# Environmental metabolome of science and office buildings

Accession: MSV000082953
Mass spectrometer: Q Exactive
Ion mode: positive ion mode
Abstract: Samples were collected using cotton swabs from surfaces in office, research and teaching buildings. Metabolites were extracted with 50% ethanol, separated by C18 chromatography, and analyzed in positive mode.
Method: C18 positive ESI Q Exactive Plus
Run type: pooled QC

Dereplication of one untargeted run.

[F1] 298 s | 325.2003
dominant: 81.0699 [C6H9+]; 93.0699 [C7H9+]; 95.0855 [C7H11+]; 107.0856 [C8H11+]; 109.1012 [C8H13+]; 119.0856 [C9H11+]; 123.0803 [C8H11O+]; 149.0960 [C10H13O+]; 155.1064 [C9H15O2+]; 261.1848 [C17H25O2+]; 279.1950 [C17H27O3+]; 289.1797 [C18H25O3+]; 307.1898 [C18H27O4+]; 325.2011 [C18H29O5+ precursor]
ID: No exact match. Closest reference: FA 18:2;O3 ([M+H-2H2O]+ 293.2111), shifted by +31.9898 (+O2). That gives C18H29O5+. Treat the relationship as a lead only.

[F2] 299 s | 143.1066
dominant: 71.0491 [C4H7O+]; 85.0647 [C5H9O+]; 97.1011 [C7H13+]; 98.0600; 107.0854 [C8H11+]; 120.0235; 125.0232; 125.0960 [C8H13O+]; 143.1066 [C8H15O2+ precursor]
intermediate: 55.0546 [C4H7+]; 73.0647 [C4H9O+]; 83.0491 [C5H7O+]; 83.0855 [C6H11+]; 97.0648 [C6H9O+]
ID: The ion is C8H15O2+.

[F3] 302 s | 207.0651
dominant: 179.0701 [C10H11O3+]; 207.0650 [C11H11O4+ precursor]
intermediate: 84.9596; 119.0491 [C8H7O+]; 147.0439 [C9H7O2+]; 149.0959; 151.0752 [C9H11O2+]; 164.0465 [C9H8O3+•]; 192.0415 [C10H8O4+•]
minor: 91.0541 [C7H7+]; 121.0647 [C8H9O+]; 136.0517 [C8H8O2+•]; 143.9966; 149.0231 [C8H5O3+]
ID: The ion is C11H11O4+.

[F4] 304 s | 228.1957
dominant: 67.0543 [C5H7+]; 81.0699 [C6H9+]; 83.0855 [C6H11+]; 95.0855 [C7H11+]; 97.1012 [C7H13+]; 109.1012 [C8H13+]; 175.1480 [C13H19+]; 193.1587 [C13H21O+]
intermediate: 69.0699 [C5H9+]; 93.0698 [C7H9+]; 119.0855 [C9H11+]; 125.0960 [C8H13O+]; 133.1012 [C10H13+]; 228.1972 [C13H26NO2+ precursor]
ID: The ion is C13H26NO2+. Class: Fatty Acyls.

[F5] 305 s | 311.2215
dominant: 67.0543 [C5H7+]; 71.0856 [C5H11+]; 81.0699 [C6H9+]; 83.0854 [C6H11+]; 93.0699 [C7H9+]; 95.0855 [C7H11+]; 99.0804 [C6H11O+]; 107.0854 [C8H11+]; 109.1012 [C8H13+]; 111.0804 [C7H11O+]; 125.0960 [C8H13O+]; 155.1065 [C9H15O2+]; 275.2004 [C18H27O2+]; 293.2111 [C18H29O3+]
ID: The ion is C18H31O4+.

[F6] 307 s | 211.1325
dominant: 85.0647 [C5H9O+]; 99.0440 [C5H7O2+]; 105.0334 [C7H5O+]; 113.0596 [C6H9O2+]; 133.1011 [C10H13+]; 149.0596 [C9H9O2+]; 193.1222 [C12H17O2+]
intermediate: 95.0854 [C7H11+]; 101.0597 [C5H9O2+]; 135.1166 [C10H15+]; 153.0908 [C9H13O2+]; 170.0962; 175.1116 [C12H15O+]; 211.1326 [C12H19O3+ precursor]
ID: The ion is C12H19O3+.

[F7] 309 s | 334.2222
dominant: 81.0699 [C6H9+]; 93.0699 [C7H9+]; 95.0854 [C7H11+]; 101.0597 [C5H9O2+]; 107.0855 [C8H11+]; 109.1011 [C8H13+]; 111.0440 [C6H7O2+]; 129.0545 [C6H9O3+]; 135.1167 [C10H15+]; 147.0650 [C6H11O4+]; 153.1272 [C10H17O+]; 171.1378 [C10H19O2+]; 240.2321; 299.1851 [C16H27O5+]
ID: The ion is C16H32NO6+.

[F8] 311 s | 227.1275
dominant: 97.1011 [C7H13+]; 125.0960 [C8H13O+]; 227.1272 [C12H19O4+ precursor]
intermediate: 55.0545 [C4H7+]; 67.0543 [C5H7+]; 81.0698 [C6H9+]; 83.0854 [C6H11+]; 93.0698 [C7H9+]; 95.0854 [C7H11+]; 107.0854 [C8H11+]; 109.1011 [C8H13+]; 167.0701 [C9H11O3+]; 189.1120 [C9H17O4+]; 209.1521
ID: The ion is C12H19O4+.
